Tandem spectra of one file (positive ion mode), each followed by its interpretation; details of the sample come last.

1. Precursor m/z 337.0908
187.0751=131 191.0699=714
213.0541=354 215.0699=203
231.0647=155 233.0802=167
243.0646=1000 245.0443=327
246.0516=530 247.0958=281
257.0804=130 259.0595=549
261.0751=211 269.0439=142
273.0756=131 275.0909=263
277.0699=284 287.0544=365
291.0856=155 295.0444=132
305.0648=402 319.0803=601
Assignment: Composition C16H17O8+; not identified further. It comes off at 2.9 min.
Peak assignments: 319.0803: C16H15O7+ (loss of H2O); 305.0648: C15H13O7+ (loss of CH4O); 295.0444: C13H11O8+ (loss of C3H6); 291.0856: C15H15O6+ (loss of CH2O2); 287.0544: C15H11O6+ (loss of CH6O2); 277.0699: C14H13O6+ (loss of C2H4O2); 275.0909: C15H15O5+ (loss of CH2O3); 273.0756: C15H13O5+ (loss of CH2O2 + H2O); 269.0439: C15H9O5+ (loss of CH8O3); 261.0751: C14H13O5+ (loss of C2H4O3); 259.0595: C14H11O5+ (loss of C2H6O3); 257.0804: C15H13O4+ (loss of CH4O4); 247.0958: C14H15O4+ (loss of C2H2O4); 246.0516: C13H10O5+•; 245.0443: C13H9O5+ (loss of C3H8O3); 243.0646: C14H11O4+ (loss of C2H6O4); 233.0802: C13H13O4+ (loss of C3H4O4); 231.0647: C13H11O4+ (loss of C3H6O4); 215.0699: C13H11O3+ (loss of C3H6O5); 213.0541: C13H9O3+ (loss of C3H8O5); 191.0699: C11H11O3+ (loss of C5H6O5); 187.0751: C12H11O2+ (loss of C4H6O6)

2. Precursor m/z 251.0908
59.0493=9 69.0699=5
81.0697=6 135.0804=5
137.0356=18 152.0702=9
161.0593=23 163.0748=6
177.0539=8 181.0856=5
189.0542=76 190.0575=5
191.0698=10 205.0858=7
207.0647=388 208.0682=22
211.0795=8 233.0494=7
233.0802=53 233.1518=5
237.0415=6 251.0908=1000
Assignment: Composition C13H15O5+; not identified further. It comes off at 3.0 min.
Peak assignments: 251.0908: C13H15O5+ (precursor); 233.0802: C13H13O4+ (loss of H2O); 207.0647: C11H11O4+ (loss of C2H4O); 189.0542: C11H9O3+ (loss of C2H6O2); 161.0593: C10H9O2+ (loss of C3H6O3)

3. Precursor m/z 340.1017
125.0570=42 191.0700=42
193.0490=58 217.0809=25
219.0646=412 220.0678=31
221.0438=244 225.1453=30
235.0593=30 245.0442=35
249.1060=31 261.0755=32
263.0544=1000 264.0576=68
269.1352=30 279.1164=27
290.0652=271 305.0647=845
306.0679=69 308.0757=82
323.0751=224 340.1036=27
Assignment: Composition C15H18NO8+; not identified further. It comes off at 3.0 min.
Peak assignments: 340.1036: C15H18NO8+ (precursor); 323.0751: C15H15O8+ (loss of NH3); 308.0757: C14H14NO7+ (loss of CH4O); 305.0647: C15H13O7+ (loss of H2O + NH3); 290.0652: C14H12NO6+ (loss of CH6O2); 263.0544: C13H11O6+ (loss of C2H7NO2); 221.0438: C11H9O5+ (loss of C4H9NO3); 219.0646: C12H11O4+ (loss of C3H7NO4); 193.0490: C10H9O4+ (loss of C5H9NO4); 191.0700: C11H11O3+ (loss of C4H7NO5)

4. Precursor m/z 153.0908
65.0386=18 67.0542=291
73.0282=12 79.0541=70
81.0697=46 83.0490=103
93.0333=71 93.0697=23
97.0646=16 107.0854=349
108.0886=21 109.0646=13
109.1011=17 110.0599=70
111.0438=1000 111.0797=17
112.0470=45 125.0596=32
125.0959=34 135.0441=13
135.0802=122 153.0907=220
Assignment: Composition C9H13O2+; not identified further. It comes off at 3.1 min.
Peak assignments: 153.0907: C9H13O2+ (precursor); 135.0802: C9H11O+ (loss of H2O); 111.0438: C6H7O2+ (loss of C3H6); 107.0854: C8H11+ (loss of CH2O2); 93.0333: C6H5O+ (loss of C3H8O); 83.0490: C5H7O+ (loss of C4H6O); 81.0697: C6H9+ (loss of C3H4O2); 79.0541: C6H7+ (loss of C3H6O2); 67.0542: C5H7+ (loss of C4H6O2)

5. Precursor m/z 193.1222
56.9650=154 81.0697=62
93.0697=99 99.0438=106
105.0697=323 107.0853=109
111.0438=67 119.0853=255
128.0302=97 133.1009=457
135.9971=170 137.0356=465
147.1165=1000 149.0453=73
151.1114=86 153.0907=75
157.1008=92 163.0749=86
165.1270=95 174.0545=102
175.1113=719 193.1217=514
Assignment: Composition C12H17O2+; not identified further. May be an in-source fragment. It comes off at 3.0 min.
Peak assignments: 193.1217: C12H17O2+ (precursor); 175.1113: C12H15O+ (loss of H2O); 165.1270: C11H17O+ (loss of CO); 163.0749: C10H11O2+ (loss of C2H6); 157.1008: C12H13+ (loss of 2 H2O); 153.0907: C9H13O2+ (loss of C3H4); 151.1114: C10H15O+ (loss of C2H2O); 147.1165: C11H15+ (loss of CH2O2); 133.1009: C10H13+ (loss of C2H4O2); 119.0853: C9H11+ (loss of C3H6O2); 111.0438: C6H7O2+ (loss of C6H10); 107.0853: C8H11+ (loss of C4H6O2); 105.0697: C8H9+ (loss of C4H8O2); 99.0438: C5H7O2+ (loss of C7H10); 93.0697: C7H9+ (loss of C5H8O2); 81.0697: C6H9+ (loss of C6H8O2)

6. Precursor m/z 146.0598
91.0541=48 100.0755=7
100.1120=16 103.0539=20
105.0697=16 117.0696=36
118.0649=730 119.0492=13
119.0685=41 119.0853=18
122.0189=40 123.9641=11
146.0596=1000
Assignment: Composition C9H8NO+; not identified further. It comes off at 3.1 min.
Peak assignments: 146.0596: C9H8NO+ (precursor); 118.0649: C8H8N+ (loss of CO); 91.0541: C7H7+ (loss of C2HNO)

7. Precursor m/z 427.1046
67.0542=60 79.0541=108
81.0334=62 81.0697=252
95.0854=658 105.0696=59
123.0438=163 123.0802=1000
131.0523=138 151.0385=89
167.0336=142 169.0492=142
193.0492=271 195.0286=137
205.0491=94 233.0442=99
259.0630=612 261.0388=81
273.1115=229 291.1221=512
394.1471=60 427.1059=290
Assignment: Ion C19H23O9S+, likely [M+H]+ of C19H22O9S; structure open. Class: Macrolides and analogues. It comes off at 3.1 min.
Peak assignments: 427.1059: C19H23O9S+ (precursor); 291.1221: C16H19O5+ (loss of C3H4O4S); 273.1115: C16H17O4+ (loss of C3H6O5S); 261.0388: C13H9O6+ (loss of C6H14O3S); 259.0630: C11H15O5S+ (loss of C8H8O4); 233.0442: C12H9O5+ (loss of C7H14O4S); 205.0491: C11H9O4+; 195.0286: C9H7O5+; 193.0492: C10H9O4+; 169.0492: C8H9O4+; 167.0336: C8H7O4+; 151.0385: C8H7O3+; 131.0523: C6H11OS+; 123.0802: C8H11O+; 123.0438: C7H7O2+; 105.0696: C8H9+; 95.0854: C7H11+; 81.0697: C6H9+; 81.0334: C5H5O+; 79.0541: C6H7+; 67.0542: C5H7+
Ranked candidates for C19H22O9S [M+H]+: 0.07 CC1CCCC(S(=O)CC(=O)C(=O)O)CC(=O)c2c(O)cc(O)cc2CC(=O)O1 (in silico); 0.05 Cyclosulfoxicurvularin, CC1CCCC2C(C(=O)c3c(O)cc(O)cc3CC(=O)O1)C(O)(C(=O)O)C[S+]2[O-]; 0.88 none of these

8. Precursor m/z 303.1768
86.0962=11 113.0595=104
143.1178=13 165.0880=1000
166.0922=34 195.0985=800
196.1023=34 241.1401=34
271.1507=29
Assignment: Composition C11H23N6O4+; not identified further. It comes off at 3.1 min.
Peak assignments: 165.0880: C6H9N6+ (loss of C5H14O4); 113.0595: C6H9O2+ (loss of C5H14N6O2)

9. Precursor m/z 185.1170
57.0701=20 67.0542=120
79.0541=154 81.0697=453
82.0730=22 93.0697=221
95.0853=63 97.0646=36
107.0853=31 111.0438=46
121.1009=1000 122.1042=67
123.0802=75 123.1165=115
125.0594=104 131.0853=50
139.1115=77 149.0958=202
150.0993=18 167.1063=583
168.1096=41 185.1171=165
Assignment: Composition C10H17O3+; not identified further. It comes off at 3.1 min.
Peak assignments: 185.1171: C10H17O3+ (precursor); 167.1063: C10H15O2+ (loss of H2O); 149.0958: C10H13O+ (loss of 2 H2O); 139.1115: C9H15O+ (loss of CH2O2); 131.0853: C10H11+ (loss of 3 H2O); 125.0594: C7H9O2+ (loss of C3H8O); 123.1165: C9H15+ (loss of CH2O3); 123.0802: C8H11O+ (loss of C2H6O2); 121.1009: C9H13+ (loss of CH2O2 + H2O); 111.0438: C6H7O2+ (loss of C4H10O); 95.0853: C7H11+ (loss of C3H6O3); 93.0697: C7H9+ (loss of C3H8O3); 81.0697: C6H9+ (loss of C4H8O3); 79.0541: C6H7+ (loss of C4H10O3); 67.0542: C5H7+ (loss of C5H10O3)

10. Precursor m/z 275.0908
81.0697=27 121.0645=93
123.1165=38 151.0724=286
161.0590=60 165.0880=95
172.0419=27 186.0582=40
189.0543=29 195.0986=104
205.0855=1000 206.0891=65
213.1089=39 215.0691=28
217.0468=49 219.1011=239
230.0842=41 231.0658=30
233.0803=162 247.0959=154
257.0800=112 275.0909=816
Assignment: Ion C15H15O5+, likely [M+H]+ of C15H14O5; structure open. It comes off at 3.1 min.
Peak assignments: 275.0909: C15H15O5+ (precursor); 257.0800: C15H13O4+ (loss of H2O); 247.0959: C14H15O4+ (loss of CO); 233.0803: C13H13O4+ (loss of C2H2O); 219.1011: C13H15O3+ (loss of C2O2); 205.0855: C12H13O3+ (loss of C3H2O2); 161.0590: C10H9O2+ (loss of C5H6O3); 121.0645: C8H9O+ (loss of C7H6O4)

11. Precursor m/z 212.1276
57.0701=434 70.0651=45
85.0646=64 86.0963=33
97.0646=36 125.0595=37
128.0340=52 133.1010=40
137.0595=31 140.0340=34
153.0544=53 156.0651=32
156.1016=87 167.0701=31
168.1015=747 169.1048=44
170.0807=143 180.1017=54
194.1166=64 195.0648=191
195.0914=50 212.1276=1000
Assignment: Composition C11H18NO3+; not identified further. It comes off at 3.0 min.
Peak assignments: 212.1276: C11H18NO3+ (precursor); 194.1166: C11H16NO2+ (loss of H2O); 180.1017: C10H14NO2+ (loss of CH4O); 170.0807: C8H12NO3+ (loss of C3H6); 168.1015: C9H14NO2+ (loss of C2H4O); 167.0701: C9H11O3+ (loss of C2H7N); 156.1016: C8H14NO2+ (loss of C3H4O); 156.0651: C7H10NO3+ (loss of C4H8); 153.0544: C8H9O3+ (loss of C3H9N); 140.0340: C6H6NO3+ (loss of C5H12); 137.0595: C8H9O2+ (loss of C3H9NO); 133.1010: C10H13+ (loss of CH5NO3); 128.0340: C5H6NO3+ (loss of C6H12); 125.0595: C7H9O2+ (loss of C4H9NO); 97.0646: C6H9O+ (loss of C5H9NO2); 86.0963: C5H12N+ (loss of C6H6O3); 85.0646: C5H9O+ (loss of C6H9NO2); 70.0651: C4H8N+ (loss of C7H10O3); 57.0701: C4H9+ (loss of C7H9NO3)

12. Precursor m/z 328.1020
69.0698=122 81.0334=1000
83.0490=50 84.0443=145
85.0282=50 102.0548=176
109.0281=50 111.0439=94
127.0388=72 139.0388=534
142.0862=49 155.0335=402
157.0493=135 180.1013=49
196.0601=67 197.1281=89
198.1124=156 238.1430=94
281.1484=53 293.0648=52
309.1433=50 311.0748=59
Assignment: Composition C14H18NO8+; not identified further. It comes off at 3.1 min.
Peak assignments: 311.0748: C14H15O8+ (loss of NH3); 293.0648: C14H13O7+ (loss of H2O + NH3); 198.1124: C10H16NO3+ (loss of C4H2O5); 196.0601: C9H10NO4+ (loss of C5H8O4); 180.1013: C10H14NO2+ (loss of C4H4O6); 157.0493: C7H9O4+ (loss of C7H9NO4); 155.0335: C7H7O4+ (loss of C7H11NO4); 139.0388: C7H7O3+ (loss of C7H11NO5); 127.0388: C6H7O3+; 111.0439: C6H7O2+; 109.0281: C6H5O2+; 85.0282: C4H5O2+; 83.0490: C5H7O+; 81.0334: C5H5O+; 69.0698: C5H9+

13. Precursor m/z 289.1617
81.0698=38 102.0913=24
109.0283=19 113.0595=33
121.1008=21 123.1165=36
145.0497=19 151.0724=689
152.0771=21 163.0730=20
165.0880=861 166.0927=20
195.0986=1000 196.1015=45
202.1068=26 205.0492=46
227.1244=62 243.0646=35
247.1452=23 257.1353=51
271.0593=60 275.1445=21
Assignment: Ion C10H21N6O4+, likely [M+H]+ of C10H20N6O4; structure open. Class: Organooxygen compounds. It comes off at 3.1 min.
Peak assignments: 257.1353: C9H17N6O3+ (loss of CH4O); 227.1244: C8H15N6O2+ (loss of C2H6O2); 195.0986: C7H11N6O+ (loss of C3H10O3)
Ranked candidates for C10H20N6O4 [M+H]+: 0.50 COCN(CO)c1nc(N)nc(N(COC)COC)n1; 0.13 COCNc1nc(NCOC)nc(N(CO)COC)n1; 0.37 none of these

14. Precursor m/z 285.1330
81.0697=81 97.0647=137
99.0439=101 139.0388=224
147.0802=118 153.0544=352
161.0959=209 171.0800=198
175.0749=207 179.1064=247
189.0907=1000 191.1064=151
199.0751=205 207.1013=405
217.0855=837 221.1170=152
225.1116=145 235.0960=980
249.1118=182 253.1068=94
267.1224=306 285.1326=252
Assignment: Ion C14H21O6+, likely [M+H]+ of C14H20O6; structure open. It comes off at 3.1 min.
Peak assignments: 285.1326: C14H21O6+ (precursor); 267.1224: C14H19O5+ (loss of H2O); 253.1068: C13H17O5+ (loss of CH4O); 249.1118: C14H17O4+ (loss of 2 H2O); 235.0960: C13H15O4+ (loss of CH6O2); 225.1116: C12H17O4+ (loss of C2H4O2); 221.1170: C13H17O3+ (loss of CH2O2 + H2O); 217.0855: C13H13O3+ (loss of CH8O3); 207.1013: C12H15O3+ (loss of C2H6O3); 199.0751: C13H11O2+ (loss of CH10O4); 191.1064: C12H15O2+ (loss of C2H6O4); 189.0907: C12H13O2+ (loss of C2H8O4); 179.1064: C11H15O2+ (loss of C3H6O4); 175.0749: C11H11O2+ (loss of C3H10O4); 171.0800: C12H11O+ (loss of C2H10O5); 161.0959: C11H13O+ (loss of C3H8O5); 153.0544: C8H9O3+ (loss of C6H12O3); 147.0802: C10H11O+ (loss of C4H10O5); 139.0388: C7H7O3+ (loss of C7H14O3); 99.0439: C5H7O2+ (loss of C9H14O4); 97.0647: C6H9O+ (loss of C8H12O5); 81.0697: C6H9+

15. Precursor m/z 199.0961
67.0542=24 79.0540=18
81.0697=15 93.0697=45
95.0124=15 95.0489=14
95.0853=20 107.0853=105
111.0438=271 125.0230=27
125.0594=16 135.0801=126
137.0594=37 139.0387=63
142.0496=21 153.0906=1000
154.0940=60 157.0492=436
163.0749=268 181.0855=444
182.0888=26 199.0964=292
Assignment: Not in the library, but it fragments like Frequentin (CCCC=CC=CC1CC(O)C(O)C(=O)C1C=O) offset by -54.0470 = -C4H6. Ion C10H15O4+, neutral C10H14O4. The scaffold is a hypothesis. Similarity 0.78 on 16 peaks. It comes off at 3.0 min.
Peak assignments: 199.0964: C10H15O4+ (precursor); 181.0855: C10H13O3+ (loss of H2O); 163.0749: C10H11O2+ (loss of 2 H2O); 157.0492: C7H9O4+ (loss of C3H6); 153.0906: C9H13O2+ (loss of CH2O2); 139.0387: C7H7O3+ (loss of C3H8O); 135.0801: C9H11O+ (loss of CH2O2 + H2O); 125.0594: C7H9O2+ (loss of C3H6O2); 111.0438: C6H7O2+ (loss of C4H8O2); 107.0853: C8H11+ (loss of C2H4O4); 95.0489: C6H7O+ (loss of C4H8O3); 93.0697: C7H9+ (loss of C3H6O4); 79.0540: C6H7+ (loss of C4H8O4); 67.0542: C5H7+ (loss of C5H8O4)

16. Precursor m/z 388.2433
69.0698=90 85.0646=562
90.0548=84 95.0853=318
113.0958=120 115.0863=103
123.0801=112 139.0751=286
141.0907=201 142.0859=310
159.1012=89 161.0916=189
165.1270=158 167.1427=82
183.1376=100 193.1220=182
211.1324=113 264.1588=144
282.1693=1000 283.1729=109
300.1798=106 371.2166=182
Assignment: Ion C18H34N3O6+, likely [M+NH4]+ of C18H30N2O6; structure open. It comes off at 3.0 min.
Peak assignments: 371.2166: C18H31N2O6+ (loss of NH3); 300.1798: C15H26NO5+ (loss of C3H8N2O); 282.1693: C15H24NO4+ (loss of C3H10N2O2); 264.1588: C15H22NO3+ (loss of C3H12N2O3); 211.1324: C12H19O3+ (loss of C6H15N3O3); 193.1220: C12H17O2+ (loss of C6H17N3O4); 183.1376: C11H19O2+; 167.1427: C11H19O+; 165.1270: C11H17O+; 161.0916: C6H13N2O3+; 159.1012: C8H15O3+; 142.0859: C7H12NO2+; 141.0907: C8H13O2+; 139.0751: C8H11O2+; 123.0801: C8H11O+; 115.0863: C5H11N2O+; 113.0958: C7H13O+; 95.0853: C7H11+; 90.0548: C3H8NO2+; 85.0646: C5H9O+; 69.0698: C5H9+

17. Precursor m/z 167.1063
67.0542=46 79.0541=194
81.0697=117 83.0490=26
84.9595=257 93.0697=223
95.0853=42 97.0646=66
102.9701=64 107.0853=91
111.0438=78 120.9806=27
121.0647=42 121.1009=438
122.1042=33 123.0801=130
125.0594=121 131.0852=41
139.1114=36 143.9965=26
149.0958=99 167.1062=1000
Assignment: Composition C10H15O2+; not identified further. It comes off at 3.1 min.
Peak assignments: 167.1062: C10H15O2+ (precursor); 149.0958: C10H13O+ (loss of H2O); 139.1114: C9H15O+ (loss of CO); 131.0852: C10H11+ (loss of 2 H2O); 125.0594: C7H9O2+ (loss of C3H6); 123.0801: C8H11O+ (loss of C2H4O); 121.1009: C9H13+ (loss of CH2O2); 121.0647: C8H9O+ (loss of C2H6O); 111.0438: C6H7O2+ (loss of C4H8); 107.0853: C8H11+ (loss of C2H4O2); 97.0646: C6H9O+ (loss of C4H6O); 95.0853: C7H11+ (loss of C3H4O2); 93.0697: C7H9+ (loss of C3H6O2); 83.0490: C5H7O+ (loss of C5H8O); 81.0697: C6H9+ (loss of C4H6O2); 79.0541: C6H7+ (loss of C4H8O2); 67.0542: C5H7+ (loss of C5H8O2)

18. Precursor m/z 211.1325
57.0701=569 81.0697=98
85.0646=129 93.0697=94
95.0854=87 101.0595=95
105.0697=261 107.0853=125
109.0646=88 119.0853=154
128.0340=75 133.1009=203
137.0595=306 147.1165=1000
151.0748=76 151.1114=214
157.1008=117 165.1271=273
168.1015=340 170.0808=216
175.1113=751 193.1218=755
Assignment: Composition C12H19O3+; not identified further. May be an in-source fragment. It comes off at 3.0 min.
Peak assignments: 193.1218: C12H17O2+ (loss of H2O); 175.1113: C12H15O+ (loss of 2 H2O); 165.1271: C11H17O+ (loss of CH2O2); 157.1008: C12H13+ (loss of 3 H2O); 151.1114: C10H15O+ (loss of C2H4O2); 151.0748: C9H11O2+ (loss of C3H8O); 147.1165: C11H15+ (loss of CH2O2 + H2O); 137.0595: C8H9O2+ (loss of C4H10O); 133.1009: C10H13+ (loss of C2H6O3); 119.0853: C9H11+ (loss of C3H8O3); 109.0646: C7H9O+ (loss of C5H10O2); 107.0853: C8H11+ (loss of C4H8O3); 105.0697: C8H9+ (loss of C4H10O3); 101.0595: C5H9O2+ (loss of C7H10O); 95.0854: C7H11+ (loss of C5H8O3); 93.0697: C7H9+ (loss of C5H10O3); 85.0646: C5H9O+ (loss of C7H10O2); 81.0697: C6H9+ (loss of C6H10O3); 57.0701: C4H9+ (loss of C8H10O3)

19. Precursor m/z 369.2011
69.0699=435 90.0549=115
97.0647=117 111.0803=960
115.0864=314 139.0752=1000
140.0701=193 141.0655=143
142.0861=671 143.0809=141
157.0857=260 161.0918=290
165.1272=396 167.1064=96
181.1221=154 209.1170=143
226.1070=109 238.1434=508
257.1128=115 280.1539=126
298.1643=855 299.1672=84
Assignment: Composition C18H29N2O6+; not identified further. It comes off at 3.1 min.
Peak assignments: 298.1643: C15H24NO5+ (loss of C3H5NO); 280.1539: C15H22NO4+ (loss of C3H7NO2); 257.1128: C11H17N2O5+ (loss of C7H12O); 238.1434: C13H20NO3+ (loss of C5H9NO3); 226.1070: C11H16NO4+ (loss of C7H13NO2); 209.1170: C12H17O3+ (loss of C6H12N2O3); 181.1221: C11H17O2+ (loss of C7H12N2O4); 167.1064: C10H15O2+; 165.1272: C11H17O+; 161.0918: C6H13N2O3+; 157.0857: C8H13O3+; 143.0809: C6H11N2O2+; 142.0861: C7H12NO2+; 141.0655: C6H9N2O2+; 140.0701: C7H10NO2+; 139.0752: C8H11O2+; 115.0864: C5H11N2O+; 111.0803: C7H11O+; 97.0647: C6H9O+; 90.0549: C3H8NO2+; 69.0699: C5H9+

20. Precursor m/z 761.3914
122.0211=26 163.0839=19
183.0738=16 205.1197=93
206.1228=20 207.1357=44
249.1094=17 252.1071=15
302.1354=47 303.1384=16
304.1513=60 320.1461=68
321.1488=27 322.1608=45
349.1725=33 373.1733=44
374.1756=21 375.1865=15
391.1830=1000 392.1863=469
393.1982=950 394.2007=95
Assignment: Not annotated. It comes off at 3.1 min.

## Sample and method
Organism: Alternaria
Acquired on: Q Exactive
Run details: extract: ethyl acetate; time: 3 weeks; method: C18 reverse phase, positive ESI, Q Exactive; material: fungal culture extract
Study: Chemical and Genetic Fungal Diversity
